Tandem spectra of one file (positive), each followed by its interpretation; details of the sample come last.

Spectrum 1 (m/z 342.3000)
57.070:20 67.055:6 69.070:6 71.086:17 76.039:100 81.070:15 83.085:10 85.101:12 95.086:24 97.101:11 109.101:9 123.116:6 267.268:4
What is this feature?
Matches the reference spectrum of N-Stearoylglycine. Formula C20H39NO3, ion [M+H]+, structure CCCCCCCCCCCCCCCCCC(=O)NCC(=O)O. Chain, branch and double-bond positions are not determined. Belongs to Organic acids and derivatives > Carboxylic acids and derivatives. tR 8.1 min.
Assigned peaks: 57.070 C4H9+; 67.055 C5H7+; 69.070 C5H9+; 71.086 C5H11+; 76.039 C2H6NO2+; 81.070 C6H9+; 83.085 C6H11+; 85.101 C6H13+; 95.086 C7H11+; 97.101 C7H13+; 109.101 C8H13+; 123.116 C9H15+; 267.268 C18H35O+ loss of C2H5NO2

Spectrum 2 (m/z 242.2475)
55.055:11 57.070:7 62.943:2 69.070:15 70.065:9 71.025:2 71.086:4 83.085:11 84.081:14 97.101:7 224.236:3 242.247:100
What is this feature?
Likely formula C15H31NO ([M+H]+, ion C15H32NO+). tR 8.1 min.
Assigned peaks: 55.055 C4H7+ loss of C11H25NO; 57.070 C4H9+ loss of C11H23NO; 69.070 C5H9+ loss of C10H23NO; 70.065 C4H8N+ loss of C11H24O; 71.086 C5H11+ loss of C10H21NO; 83.085 C6H11+ loss of C9H21NO; 84.081 C5H10N+ loss of C10H22O; 97.101 C7H13+ loss of C8H19NO; 242.247 precursor

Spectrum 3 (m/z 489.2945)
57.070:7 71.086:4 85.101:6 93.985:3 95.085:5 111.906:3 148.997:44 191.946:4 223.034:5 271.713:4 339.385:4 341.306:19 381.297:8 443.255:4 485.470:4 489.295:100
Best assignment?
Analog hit: LPA 18:0 | [M+Na]+ | delta +28.0313 | +C2H4. That gives C23H47O7P ([M+Na]+). Treat the relationship as a lead only. tR 8.1 min.
Assigned peaks: 57.070 C4H9+; 71.086 C5H11+; 85.101 C6H13+; 95.085 C7H11+; 148.997 C2H7NaO4P+; 223.034 C5H13NaO6P+; 341.306 C21H41O3+ loss of C2H6NaO4P; 381.297 C21H42NaO4+ loss of C2H5O3P; 489.295 precursor

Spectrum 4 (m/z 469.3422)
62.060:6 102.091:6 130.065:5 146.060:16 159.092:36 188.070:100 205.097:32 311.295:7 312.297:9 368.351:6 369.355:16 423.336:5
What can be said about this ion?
Likely formula C29H44N2O3 ([M+H]+, ion C29H45N2O3+). Class: Carboxylic acids and derivatives. tR 8.2 min.
Assigned peaks: 62.060 C2H8NO+; 102.091 C5H12NO+; 130.065 C9H8N+; 146.060 C9H8NO+; 159.092 C10H11N2+; 188.070 C11H10NO2+; 205.097 C11H13N2O2+; 311.295 C20H39O2+ loss of C9H6N2O; 423.336 C28H43N2O+ loss of CH2O2

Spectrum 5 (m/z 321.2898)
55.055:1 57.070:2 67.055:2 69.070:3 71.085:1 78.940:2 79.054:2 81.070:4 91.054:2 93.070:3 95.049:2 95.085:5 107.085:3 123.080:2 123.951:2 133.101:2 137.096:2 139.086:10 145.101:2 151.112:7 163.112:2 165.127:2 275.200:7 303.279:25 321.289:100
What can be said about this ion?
Tentative composition C20H37N2O+. tR 8.2 min.
Assigned peaks: 55.055 C4H7+; 57.070 C4H9+; 67.055 C5H7+; 69.070 C5H9+; 71.085 C5H11+; 79.054 C6H7+; 81.070 C6H9+; 91.054 C7H7+; 93.070 C7H9+; 95.049 C6H7O+; 95.085 C7H11+; 107.085 C8H11+; 123.080 C8H11O+ loss of C12H26N2; 133.101 C10H13+ loss of C10H24N2O; 137.096 C9H13O+ loss of C11H24N2; 139.086 C7H11N2O+ loss of C13H26; 145.101 C11H13+ loss of C9H24N2O; 151.112 C10H15O+ loss of C10H22N2; 163.112 C11H15O+ loss of C9H22N2; 165.127 C11H17O+ loss of C9H20N2; 303.279 C20H35N2+ loss of H2O; 321.289 precursor
Chance of each structure for C20H36N2O [M+H]+: 17-(1H-imidazol-2-yl)heptadec-9-en-7-ol, CCCCCCC(O)CC=CCCCCCCCc1ncc[nH]1, p=0.10; something else, p=0.90

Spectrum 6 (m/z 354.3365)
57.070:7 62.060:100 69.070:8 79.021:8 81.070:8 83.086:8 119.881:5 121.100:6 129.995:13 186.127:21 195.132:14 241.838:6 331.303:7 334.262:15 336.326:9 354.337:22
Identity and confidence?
Level 3: NAE 20:1 | C22H43NO2 | [M+H]+. Double-bond position and branching are not determined. tR 8.2 min.
Assigned peaks: 57.070 C4H9+; 62.060 C2H8NO+; 69.070 C5H9+; 81.070 C6H9+; 83.086 C6H11+; 336.326 C22H42NO+ loss of H2O; 354.337 precursor

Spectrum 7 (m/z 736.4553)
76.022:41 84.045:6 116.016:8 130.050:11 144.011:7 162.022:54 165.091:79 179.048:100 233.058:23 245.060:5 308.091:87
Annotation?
Composition C39H66N3O8S+; not identified further. tR 8.2 min.
Assigned peaks: 76.022 C2H6NS+; 84.045 C4H6NO+; 116.016 C4H6NOS+; 130.050 C5H8NO3+; 144.011 C5H6NO2S+; 162.022 C5H8NO3S+; 165.091 C10H13O2+; 233.058 C8H13N2O4S+

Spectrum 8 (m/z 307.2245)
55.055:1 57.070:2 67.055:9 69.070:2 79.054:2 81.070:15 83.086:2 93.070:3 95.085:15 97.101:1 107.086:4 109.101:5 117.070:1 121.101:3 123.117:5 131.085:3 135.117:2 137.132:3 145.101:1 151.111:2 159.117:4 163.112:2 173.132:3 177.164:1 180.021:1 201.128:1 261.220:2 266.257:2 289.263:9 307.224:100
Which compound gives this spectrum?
Composition C17H32NaO3+; not identified further. Another ion of the same compound would help confirm this. tR 8.3 min.
Assigned peaks: 55.055 C4H7+; 57.070 C4H9+; 67.055 C5H7+; 69.070 C5H9+; 79.054 C6H7+; 81.070 C6H9+; 83.086 C6H11+; 93.070 C7H9+; 95.085 C7H11+; 97.101 C7H13+; 107.086 C8H11+; 109.101 C8H13+ loss of C9H19NaO3; 117.070 C9H9+ loss of C8H23NaO3; 121.101 C9H13+ loss of C8H19NaO3; 123.117 C9H15+ loss of C8H17NaO3; 131.085 C10H11+ loss of C7H21NaO3; 135.117 C10H15+ loss of C7H17NaO3; 137.132 C10H17+ loss of C7H15NaO3; 145.101 C11H13+ loss of C6H19NaO3; 151.111 C10H15O+ loss of C7H17NaO2; 159.117 C12H15+ loss of C5H17NaO3; 163.112 C11H15O+ loss of C6H17NaO2; 177.164 C13H21+ loss of C4H11NaO3; 307.224 precursor

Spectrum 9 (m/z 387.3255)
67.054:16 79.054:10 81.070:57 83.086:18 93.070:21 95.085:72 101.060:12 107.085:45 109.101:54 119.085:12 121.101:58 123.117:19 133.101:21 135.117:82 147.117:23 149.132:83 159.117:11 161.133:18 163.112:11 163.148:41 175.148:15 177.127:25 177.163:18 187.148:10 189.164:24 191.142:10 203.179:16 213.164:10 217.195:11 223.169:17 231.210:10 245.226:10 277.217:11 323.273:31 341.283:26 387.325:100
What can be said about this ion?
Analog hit: Lithocholic acid | CC(CCC(=O)O)C1CCC2C3CCC4CC(O)CCC4(C)C3CCC12C | [M+H-H2O]+ | delta +28.0313 | +C2H4. That gives C26H43O2+. tR 8.4 min.
Assigned peaks: 67.054 C5H7+; 79.054 C6H7+; 81.070 C6H9+; 83.086 C6H11+; 93.070 C7H9+; 95.085 C7H11+; 101.060 C5H9O2+; 107.085 C8H11+; 109.101 C8H13+; 119.085 C9H11+; 121.101 C9H13+; 123.117 C9H15+; 133.101 C10H13+; 135.117 C10H15+; 147.117 C11H15+; 149.132 C11H17+; 159.117 C12H15+; 161.133 C12H17+; 163.112 C11H15O+; 163.148 C12H19+; 175.148 C13H19+; 177.127 C12H17O+; 177.163 C13H21+; 187.148 C14H19+; 189.164 C14H21+ loss of C12H22O2; 191.142 C13H19O+ loss of C13H24O; 203.179 C15H23+ loss of C11H20O2; 213.164 C16H21+ loss of C10H22O2; 217.195 C16H25+ loss of C10H18O2; 223.169 C14H23O2+ loss of C12H20; 231.210 C17H27+ loss of C9H16O2; 245.226 C18H29+ loss of C8H14O2; 277.217 C18H29O2+ loss of C8H14; 323.273 C24H35+ loss of C2H8O2; 387.325 precursor

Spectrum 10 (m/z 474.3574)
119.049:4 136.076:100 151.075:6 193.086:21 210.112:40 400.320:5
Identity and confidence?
Composition C29H48NO4+; not identified further. Class: Carboxylic acids and derivatives. tR 8.4 min.
Assigned peaks: 119.049 C8H7O+; 136.076 C8H10NO+; 151.075 C9H11O2+; 193.086 C11H13O3+; 210.112 C11H16NO3+; 400.320 C26H42NO2+ loss of C3H6O2

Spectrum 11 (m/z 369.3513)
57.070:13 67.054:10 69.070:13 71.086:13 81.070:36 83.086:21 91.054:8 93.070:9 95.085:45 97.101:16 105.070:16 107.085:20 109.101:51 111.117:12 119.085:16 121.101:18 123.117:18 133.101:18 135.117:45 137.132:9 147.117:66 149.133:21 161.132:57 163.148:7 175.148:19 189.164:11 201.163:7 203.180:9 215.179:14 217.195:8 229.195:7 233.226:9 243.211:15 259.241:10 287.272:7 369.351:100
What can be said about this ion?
Composition C27H45+; not identified further. Class: Steroids and steroid derivatives. tR 8.4 min.
Assigned peaks: 57.070 C4H9+; 67.054 C5H7+; 69.070 C5H9+; 71.086 C5H11+; 81.070 C6H9+; 83.086 C6H11+; 91.054 C7H7+; 93.070 C7H9+; 95.085 C7H11+; 97.101 C7H13+; 105.070 C8H9+; 107.085 C8H11+; 109.101 C8H13+; 111.117 C8H15+; 119.085 C9H11+; 121.101 C9H13+; 123.117 C9H15+; 133.101 C10H13+; 135.117 C10H15+; 137.132 C10H17+; 147.117 C11H15+; 149.133 C11H17+; 161.132 C12H17+; 163.148 C12H19+; 175.148 C13H19+ loss of C14H26; 189.164 C14H21+ loss of C13H24; 201.163 C15H21+ loss of C12H24; 203.180 C15H23+ loss of C12H22; 215.179 C16H23+ loss of C11H22; 217.195 C16H25+ loss of C11H20; 229.195 C17H25+ loss of C10H20; 233.226 C17H29+ loss of C10H16; 243.211 C18H27+ loss of C9H18; 259.241 C19H31+ loss of C8H14; 369.351 precursor

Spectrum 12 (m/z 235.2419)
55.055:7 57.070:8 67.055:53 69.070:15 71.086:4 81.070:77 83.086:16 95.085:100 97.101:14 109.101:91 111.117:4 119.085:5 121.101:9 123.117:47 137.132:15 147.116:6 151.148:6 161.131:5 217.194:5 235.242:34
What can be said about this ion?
Composition C17H31+; not identified further. tR 8.5 min.
Assigned peaks: 55.055 C4H7+ loss of C13H24; 57.070 C4H9+ loss of C13H22; 67.055 C5H7+ loss of C12H24; 69.070 C5H9+ loss of C12H22; 71.086 C5H11+ loss of C12H20; 81.070 C6H9+ loss of C11H22; 83.086 C6H11+ loss of C11H20; 95.085 C7H11+ loss of C10H20; 97.101 C7H13+ loss of C10H18; 109.101 C8H13+ loss of C9H18; 111.117 C8H15+ loss of C9H16; 121.101 C9H13+ loss of C8H18; 123.117 C9H15+ loss of C8H16; 137.132 C10H17+ loss of C7H14; 151.148 C11H19+ loss of C6H12; 235.242 precursor
Chance of each structure: heptadeca-8,10-dien-7-ol, CCCCCCC=CC=CC(O)CCCCCC as [M+H-H2O]+, p=0.07; heptadeca-9,11-dien-8-ol, CCCCCC=CC=CC(O)CCCCCCC as [M+H-H2O]+, p=0.07; heptadeca-7,9-dien-6-ol, CCCCCCCC=CC=CC(O)CCCCC as [M+H-H2O]+, p=0.07; 3Z,6Z,9Z-Heptadecatriene, CCC=CCC=CCC=CCCCCCCC as [M+H]+, p=0.07; something else, p=0.72

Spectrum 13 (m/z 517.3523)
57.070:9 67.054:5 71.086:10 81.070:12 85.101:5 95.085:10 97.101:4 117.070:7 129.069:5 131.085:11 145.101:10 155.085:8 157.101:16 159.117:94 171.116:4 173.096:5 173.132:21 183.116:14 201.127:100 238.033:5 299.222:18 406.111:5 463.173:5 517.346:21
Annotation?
Tentative composition C31H49O6+. tR 8.5 min.
Assigned peaks: 57.070 C4H9+; 67.054 C5H7+; 71.086 C5H11+; 81.070 C6H9+; 85.101 C6H13+; 95.085 C7H11+; 97.101 C7H13+; 117.070 C9H9+; 129.069 C10H9+; 131.085 C10H11+; 145.101 C11H13+; 155.085 C12H11+; 157.101 C12H13+; 159.117 C12H15+; 171.116 C13H15+; 173.096 C12H13O+; 173.132 C13H17+; 183.116 C14H15+; 201.127 C14H17O+; 299.222 C17H31O4+; 517.346 precursor

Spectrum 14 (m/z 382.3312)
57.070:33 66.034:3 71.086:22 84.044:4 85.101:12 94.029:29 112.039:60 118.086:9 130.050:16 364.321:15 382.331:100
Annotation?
Likely formula C23H43NO3 ([M+H]+, ion C23H44NO3+). tR 8.6 min.
Assigned peaks: 57.070 C4H9+; 66.034 C4H4N+; 71.086 C5H11+; 84.044 C4H6NO+; 85.101 C6H13+; 94.029 C5H4NO+; 112.039 C5H6NO2+; 118.086 C5H12NO2+; 130.050 C5H8NO3+; 364.321 C23H42NO2+ loss of H2O; 382.331 precursor

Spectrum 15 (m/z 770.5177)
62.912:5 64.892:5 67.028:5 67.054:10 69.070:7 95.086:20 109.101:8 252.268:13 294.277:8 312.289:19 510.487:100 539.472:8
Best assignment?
Likely formula C38H76NO12P ([M+H]+, ion C38H77NO12P+). Class: Sphingolipids. tR 8.7 min.
Assigned peaks: 67.054 C5H7+; 69.070 C5H9+; 95.086 C7H11+; 109.101 C8H13+; 252.268 C17H34N+; 312.289 C19H38NO2+; 510.487 C32H64NO3+

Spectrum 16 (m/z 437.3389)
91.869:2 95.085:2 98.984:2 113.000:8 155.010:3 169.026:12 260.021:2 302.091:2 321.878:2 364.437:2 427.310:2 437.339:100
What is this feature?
Composition C28H46NaO2+; not identified further. Class: Steroids and steroid derivatives. Another ion of the same compound would help confirm this. tR 8.7 min.
Assigned peaks: 95.085 C7H11+; 169.026 C9H6NaO2+; 437.339 precursor

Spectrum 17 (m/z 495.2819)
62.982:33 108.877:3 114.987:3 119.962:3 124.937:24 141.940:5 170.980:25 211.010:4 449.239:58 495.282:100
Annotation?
Unknown. tR 8.7 min.

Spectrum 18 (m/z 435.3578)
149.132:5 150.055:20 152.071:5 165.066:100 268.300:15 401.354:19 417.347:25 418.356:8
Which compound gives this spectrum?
Likely formula C26H46N2O3 ([M+H]+, ion C26H47N2O3+). tR 8.8 min.
Assigned peaks: 149.132 C11H17+; 150.055 C8H8NO2+; 152.071 C8H10NO2+; 165.066 C8H9N2O2+; 268.300 C18H38N+ loss of C8H9NO3; 417.347 C26H45N2O2+ loss of H2O
Chance of each structure for C26H46N2O3 [M+H]+: CCCCCCCCCCCCCCCCCC[N+]([O-])=Cc1c(CO)cnc(C)c1O (in silico), p=0.07; CCCCCCCCCCCCCCCCCCNCC(O)c1ccc([N+](=O)[O-])cc1 (in silico), p=0.04; something else, p=0.89

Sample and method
Source given for the study: environmental samples
Instrument: Q Exactive
Sample: method: C18 reversed-phase, positive mode, Q Exactive DDA
Title: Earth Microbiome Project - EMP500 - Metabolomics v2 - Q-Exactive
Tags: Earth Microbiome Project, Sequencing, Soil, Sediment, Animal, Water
